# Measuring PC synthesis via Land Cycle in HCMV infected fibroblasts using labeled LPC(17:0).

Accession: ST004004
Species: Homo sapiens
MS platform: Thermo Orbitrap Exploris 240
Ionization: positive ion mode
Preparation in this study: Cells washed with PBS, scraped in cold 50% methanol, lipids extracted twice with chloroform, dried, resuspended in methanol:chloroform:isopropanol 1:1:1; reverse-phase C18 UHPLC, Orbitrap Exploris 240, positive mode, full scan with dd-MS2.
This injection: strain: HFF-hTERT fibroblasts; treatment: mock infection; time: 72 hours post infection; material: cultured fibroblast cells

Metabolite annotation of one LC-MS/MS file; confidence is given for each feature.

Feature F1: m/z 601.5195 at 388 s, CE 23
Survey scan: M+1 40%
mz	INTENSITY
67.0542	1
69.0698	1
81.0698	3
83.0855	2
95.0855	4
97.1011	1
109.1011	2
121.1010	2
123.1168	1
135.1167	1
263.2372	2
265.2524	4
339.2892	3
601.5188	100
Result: The ion is C39H69O4+. Likely class: Glycerolipids. Estimated probability 1.00.
Assigned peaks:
67.0542: C5H7+
69.0698: C5H9+
81.0698: C6H9+
83.0855: C6H11+
95.0855: C7H11+
97.1011: C7H13+
109.1011: C8H13+
121.1010: C9H13+
123.1168: C9H15+
135.1167: C10H15+
263.2372: C18H31O+
265.2524: C18H33O+
339.2892: C21H39O3+
601.5188: C39H69O4+ precursor

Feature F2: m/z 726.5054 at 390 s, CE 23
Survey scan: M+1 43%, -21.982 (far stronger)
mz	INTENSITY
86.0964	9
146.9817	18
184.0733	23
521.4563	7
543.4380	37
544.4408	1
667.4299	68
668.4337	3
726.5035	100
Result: The ion is C38H74NNaO8P+. Likely class: Glycerophospholipids. Estimated probability 0.98.
Assigned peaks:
86.0964: C5H12N+
146.9817: C2H5NaO4P+
521.4563: C33H61O4+
543.4380: C33H60NaO4+
667.4299: C35H65NaO8P+ (loss of C3H9N)
726.5035: C38H74NNaO8P+ precursor

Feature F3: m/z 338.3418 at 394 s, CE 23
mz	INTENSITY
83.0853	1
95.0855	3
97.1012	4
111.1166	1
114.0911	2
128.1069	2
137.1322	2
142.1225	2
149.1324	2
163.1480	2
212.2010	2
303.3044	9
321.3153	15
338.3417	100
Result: Ion C22H44NO+, likely [M+H]+ of C22H43NO; structure open. Likely class: Fatty Acyls. Estimated probability 0.95.
Assigned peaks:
83.0853: C6H11+
95.0855: C7H11+
97.1012: C7H13+
111.1166: C8H15+
114.0911: C6H12NO+
128.1069: C7H14NO+
137.1322: C10H17+
142.1225: C8H16NO+
149.1324: C11H17+
163.1480: C12H19+
212.2010: C13H26NO+
303.3044: C22H39+ (loss of H2O + NH3)
321.3153: C22H41O+ (loss of NH3)
338.3417: C22H44NO+ precursor

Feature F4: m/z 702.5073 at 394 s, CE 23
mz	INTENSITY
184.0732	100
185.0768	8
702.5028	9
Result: [M+H]+ of PC 30:2, C38H72NO8P. Estimated probability 0.95.
Assigned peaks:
184.0732: C5H15NO4P+
702.5028: C38H73NO8P+ precursor

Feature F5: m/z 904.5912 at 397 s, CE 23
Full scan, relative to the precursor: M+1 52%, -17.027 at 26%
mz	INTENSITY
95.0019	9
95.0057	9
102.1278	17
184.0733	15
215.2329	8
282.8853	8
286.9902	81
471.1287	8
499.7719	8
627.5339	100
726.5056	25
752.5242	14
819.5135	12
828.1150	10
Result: The ion is C47H87NO13P+. Likely class: Glycerophospholipids. Estimated probability 0.92.
Assigned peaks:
184.0733: C5H15NO4P+
286.9902: C9H5NO10+•
627.5339: C41H71O4+
726.5056: C40H73NO8P+
752.5242: C42H75NO8P+

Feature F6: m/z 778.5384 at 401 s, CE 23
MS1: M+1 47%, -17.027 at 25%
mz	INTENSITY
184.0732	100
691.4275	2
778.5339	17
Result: PC 36:6, C44H76NO8P, [M+H]+; phosphatidylcholine by its class-specific fragments. Sum composition; the individual chains are not resolved.
Assigned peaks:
184.0732: C5H15NO4P+
778.5339: C44H77NO8P+ precursor

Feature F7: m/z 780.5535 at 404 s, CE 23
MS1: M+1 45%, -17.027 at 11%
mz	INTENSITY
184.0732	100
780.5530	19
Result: Ion C44H79NO8P+, likely [M+H]+ of C44H78NO8P; structure open. Likely class: Glycerophospholipids. Estimated probability 0.96.
Assigned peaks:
184.0732: C5H15NO4P+
780.5530: C44H79NO8P+ precursor

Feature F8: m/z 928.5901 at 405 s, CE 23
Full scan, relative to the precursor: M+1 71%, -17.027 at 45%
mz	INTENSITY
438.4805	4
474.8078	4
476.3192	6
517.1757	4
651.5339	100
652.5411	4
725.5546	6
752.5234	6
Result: Lipid: PI 40:6 (C49H83O13P, [M+NH4]+). Only the total of carbons and double bonds is known.
Assigned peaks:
652.5411: C39H75NO4P+
725.5546: C42H77O9+
752.5234: C42H75NO8P+

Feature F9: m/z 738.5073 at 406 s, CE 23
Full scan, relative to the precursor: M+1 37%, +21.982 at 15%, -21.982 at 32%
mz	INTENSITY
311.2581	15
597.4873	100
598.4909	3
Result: phosphatidylethanolamine; PE 36:5; C41H72NO8P; [M+H]+. Only the total of carbons and double bonds is known.
Assigned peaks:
311.2581: C19H35O3+
597.4873: C39H65O4+

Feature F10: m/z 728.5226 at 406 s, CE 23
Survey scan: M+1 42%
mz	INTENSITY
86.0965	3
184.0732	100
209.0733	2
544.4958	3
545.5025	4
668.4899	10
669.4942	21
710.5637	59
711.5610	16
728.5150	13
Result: phosphatidylcholine; PC 32:3; C40H74NO8P; [M+H]+.
Assigned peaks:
184.0732: C5H15NO4P+
728.5150: C40H75NO8P+ precursor

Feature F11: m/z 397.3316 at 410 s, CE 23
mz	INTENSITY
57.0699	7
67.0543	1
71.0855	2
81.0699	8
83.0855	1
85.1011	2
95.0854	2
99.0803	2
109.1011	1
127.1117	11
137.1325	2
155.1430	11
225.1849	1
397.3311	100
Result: The ion is C24H45O4+. Likely class: Fatty Acyls. May be an in-source fragment. Estimated probability 0.99.
Assigned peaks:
57.0699: C4H9+
67.0543: C5H7+
71.0855: C5H11+
81.0699: C6H9+
83.0855: C6H11+
85.1011: C6H13+
95.0854: C7H11+
99.0803: C6H11O+
109.1011: C8H13+
127.1117: C8H15O+
137.1325: C10H17+
155.1430: C10H19O+
225.1849: C14H25O2+
397.3311: C24H45O4+ precursor

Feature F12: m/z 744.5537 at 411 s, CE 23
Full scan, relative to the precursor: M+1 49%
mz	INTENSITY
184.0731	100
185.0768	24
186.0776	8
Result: Ion C41H79NO8P+, likely [M+H]+ of C41H78NO8P; structure open. Likely class: Glycerophospholipids. Estimated probability 1.00.
Assigned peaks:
184.0731: C5H15NO4P+

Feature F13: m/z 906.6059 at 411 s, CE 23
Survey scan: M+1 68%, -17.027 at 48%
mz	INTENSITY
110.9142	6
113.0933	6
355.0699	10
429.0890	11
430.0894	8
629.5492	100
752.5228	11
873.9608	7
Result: Level 3: PI 38:3 | C47H85O13P | [M+NH4]+. Only the total of carbons and double bonds is known.
Assigned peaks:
430.0894: C17H21NO10P+
629.5492: C41H73O4+
752.5228: C46H72O8+•

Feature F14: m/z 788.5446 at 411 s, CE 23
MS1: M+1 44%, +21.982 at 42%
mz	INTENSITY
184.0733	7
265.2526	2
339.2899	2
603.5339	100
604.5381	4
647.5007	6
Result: PS 36:2, C42H78NO10P, [M+H]+; phosphatidylserine by its class-specific fragments. Sum composition; the individual chains are not resolved.
Assigned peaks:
603.5339: C39H71O4+
647.5007: C36H72O7P+

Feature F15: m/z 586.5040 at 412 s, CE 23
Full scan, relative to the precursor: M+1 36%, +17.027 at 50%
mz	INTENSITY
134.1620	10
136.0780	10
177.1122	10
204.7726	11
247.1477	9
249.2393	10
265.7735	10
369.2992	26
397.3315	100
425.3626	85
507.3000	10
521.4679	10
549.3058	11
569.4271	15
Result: Ion C34H68NO6+, likely [M+NH4]+ of C34H64O6; structure open. Likely class: Glycerolipids. Estimated probability 0.95.
Assigned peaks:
369.2992: C22H41O4+
397.3315: C24H45O4+
425.3626: C26H49O4+

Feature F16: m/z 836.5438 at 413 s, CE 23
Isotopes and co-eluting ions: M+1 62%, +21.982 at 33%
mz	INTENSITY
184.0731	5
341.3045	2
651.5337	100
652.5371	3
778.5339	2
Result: PS 40:6, C46H78NO10P, [M+H]+; phosphatidylserine by its class-specific fragments. Only the total of carbons and double bonds is known.

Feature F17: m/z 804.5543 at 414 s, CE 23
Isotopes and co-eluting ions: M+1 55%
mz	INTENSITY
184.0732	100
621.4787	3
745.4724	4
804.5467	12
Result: PC 38:7, C46H78NO8P, [M+H]+; phosphatidylcholine by its class-specific fragments.
Assigned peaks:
184.0732: C5H15NO4P+
804.5467: C46H79NO8P+ precursor

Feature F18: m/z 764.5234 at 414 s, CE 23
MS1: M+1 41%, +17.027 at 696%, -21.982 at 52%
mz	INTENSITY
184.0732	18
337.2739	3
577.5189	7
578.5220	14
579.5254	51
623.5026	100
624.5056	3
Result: The ion is C43H75NO8P+. Likely class: Glycerophospholipids. Estimated probability 0.98.
Assigned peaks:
184.0732: C5H15NO4P+
577.5189: C37H69O4+
623.5026: C41H67O4+

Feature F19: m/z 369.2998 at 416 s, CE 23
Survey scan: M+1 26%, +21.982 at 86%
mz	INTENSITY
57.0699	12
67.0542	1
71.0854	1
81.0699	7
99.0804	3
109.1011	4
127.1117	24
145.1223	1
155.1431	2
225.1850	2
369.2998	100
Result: The ion is C22H41O4+. Likely class: Fatty Acyls. Estimated probability 1.00.
Assigned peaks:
57.0699: C4H9+
71.0854: C5H11+
81.0699: C6H9+
99.0804: C6H11O+
109.1011: C8H13+
127.1117: C8H15O+
155.1431: C10H19O+
225.1850: C14H25O2+
369.2998: C22H41O4+ precursor

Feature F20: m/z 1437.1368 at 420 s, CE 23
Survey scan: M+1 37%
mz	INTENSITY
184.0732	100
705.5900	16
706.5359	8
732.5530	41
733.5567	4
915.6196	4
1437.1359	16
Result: Unknown.

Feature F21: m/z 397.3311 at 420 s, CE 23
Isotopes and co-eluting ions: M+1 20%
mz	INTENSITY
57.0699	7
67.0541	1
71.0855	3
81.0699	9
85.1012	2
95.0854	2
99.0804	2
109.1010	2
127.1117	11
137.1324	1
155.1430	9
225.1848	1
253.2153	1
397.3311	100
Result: The ion is C24H45O4+. Likely class: Fatty Acyls. May be an in-source fragment. Estimated probability 0.99.
Assigned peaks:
57.0699: C4H9+
67.0541: C5H7+
71.0855: C5H11+
81.0699: C6H9+
85.1012: C6H13+
95.0854: C7H11+
99.0804: C6H11O+
109.1010: C8H13+
127.1117: C8H15O+
137.1324: C10H17+
155.1430: C10H19O+
225.1848: C14H25O2+
253.2153: C16H29O2+
397.3311: C24H45O4+ precursor

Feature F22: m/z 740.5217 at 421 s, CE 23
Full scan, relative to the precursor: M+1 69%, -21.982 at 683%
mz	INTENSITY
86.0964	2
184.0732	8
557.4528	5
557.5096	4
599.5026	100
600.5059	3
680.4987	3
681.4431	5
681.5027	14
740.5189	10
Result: The ion is C41H75NO8P+. Likely class: Glycerophospholipids. Estimated probability 0.99.
Assigned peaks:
184.0732: C5H15NO4P+
599.5026: C39H67O4+
740.5189: C41H75NO8P+ precursor

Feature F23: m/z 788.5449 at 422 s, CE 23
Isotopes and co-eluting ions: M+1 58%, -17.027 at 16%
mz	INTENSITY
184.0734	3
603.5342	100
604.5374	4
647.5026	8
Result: Lipid: PS 36:2 (C42H78NO10P, [M+H]+).
Assigned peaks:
603.5342: C39H71O4+
647.5026: C36H72O7P+

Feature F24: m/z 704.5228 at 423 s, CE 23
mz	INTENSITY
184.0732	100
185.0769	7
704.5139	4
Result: [M+H]+ of PC 30:1, C38H74NO8P. Estimated probability 0.98.
Assigned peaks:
184.0732: C5H15NO4P+
704.5139: C38H75NO8P+ precursor

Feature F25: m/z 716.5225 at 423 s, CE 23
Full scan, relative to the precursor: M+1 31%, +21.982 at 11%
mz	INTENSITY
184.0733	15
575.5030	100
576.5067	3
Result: The ion is C39H75NO8P+. Likely class: Glycerophospholipids. Estimated probability 1.00.
Assigned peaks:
184.0733: C5H15NO4P+
575.5030: C37H67O4+

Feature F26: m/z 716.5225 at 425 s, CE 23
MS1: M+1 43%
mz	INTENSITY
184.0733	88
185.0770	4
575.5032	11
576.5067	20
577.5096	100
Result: The ion is C39H75NO8P+. Likely class: Glycerophospholipids. Estimated probability 0.97.
Assigned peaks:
184.0733: C5H15NO4P+
575.5032: C37H67O4+

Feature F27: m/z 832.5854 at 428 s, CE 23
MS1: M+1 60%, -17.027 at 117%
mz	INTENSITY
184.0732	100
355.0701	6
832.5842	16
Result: PC 40:7, C48H82NO8P, [M+H]+; phosphatidylcholine by its class-specific fragments. Sum composition; the individual chains are not resolved.
Assigned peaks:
184.0732: C5H15NO4P+
832.5842: C48H83NO8P+ precursor

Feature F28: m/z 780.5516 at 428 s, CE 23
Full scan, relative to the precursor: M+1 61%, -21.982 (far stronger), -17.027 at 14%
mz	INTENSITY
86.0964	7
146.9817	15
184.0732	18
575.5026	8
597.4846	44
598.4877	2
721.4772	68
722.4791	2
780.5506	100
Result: The ion is C42H80NNaO8P+. Likely class: Glycerophospholipids. Estimated probability 0.99.
Assigned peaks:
86.0964: C5H12N+
146.9817: C2H5NaO4P+
575.5026: C37H67O4+
721.4772: C39H71NaO8P+ (loss of C3H9N)
780.5506: C42H80NNaO8P+ precursor

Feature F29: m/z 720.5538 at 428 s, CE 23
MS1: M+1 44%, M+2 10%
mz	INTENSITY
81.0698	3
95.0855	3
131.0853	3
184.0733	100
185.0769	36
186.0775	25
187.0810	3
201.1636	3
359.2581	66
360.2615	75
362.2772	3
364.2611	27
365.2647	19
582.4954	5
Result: Fragments are those of a phosphatidylcholine. Mass fits PC 31:0, C39H78NO8P, as [M+H]+.
Assigned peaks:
184.0733: C5H15NO4P+
359.2581: C23H35O3+
364.2611: C18H39NO4P+

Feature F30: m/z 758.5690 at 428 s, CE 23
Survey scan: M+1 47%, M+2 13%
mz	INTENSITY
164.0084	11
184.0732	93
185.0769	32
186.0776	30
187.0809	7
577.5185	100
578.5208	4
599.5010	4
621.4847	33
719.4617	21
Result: Fragments are those of a phosphatidylcholine. Mass fits PC 34:2, C42H80NO8P, as [M+H]+. Sum composition; the individual chains are not resolved.
Assigned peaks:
184.0732: C5H15NO4P+
577.5185: C37H69O4+
621.4847: C34H70O7P+

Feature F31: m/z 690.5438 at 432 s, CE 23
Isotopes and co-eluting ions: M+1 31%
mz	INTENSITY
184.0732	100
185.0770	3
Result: The ion is C38H77NO7P+. Likely class: Glycerophospholipids. Estimated probability 0.99.
Assigned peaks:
184.0732: C5H15NO4P+

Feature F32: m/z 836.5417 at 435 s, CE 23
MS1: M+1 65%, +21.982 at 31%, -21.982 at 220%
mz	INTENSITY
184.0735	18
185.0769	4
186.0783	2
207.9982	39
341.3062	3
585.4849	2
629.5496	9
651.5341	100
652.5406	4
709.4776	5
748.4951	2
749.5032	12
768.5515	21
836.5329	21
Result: Level 3: PS 40:6 | C46H78NO10P | [M+H]+.
Assigned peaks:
629.5496: C41H73O4+
651.5341: C43H71O4+

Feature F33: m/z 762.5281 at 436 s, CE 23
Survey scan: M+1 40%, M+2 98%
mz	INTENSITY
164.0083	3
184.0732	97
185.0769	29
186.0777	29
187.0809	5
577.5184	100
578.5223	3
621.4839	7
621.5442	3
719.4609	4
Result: Lipid: PS 34:1 (C40H76NO10P, [M+H]+).
Assigned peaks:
577.5184: C37H69O4+
621.4839: C34H70O7P+
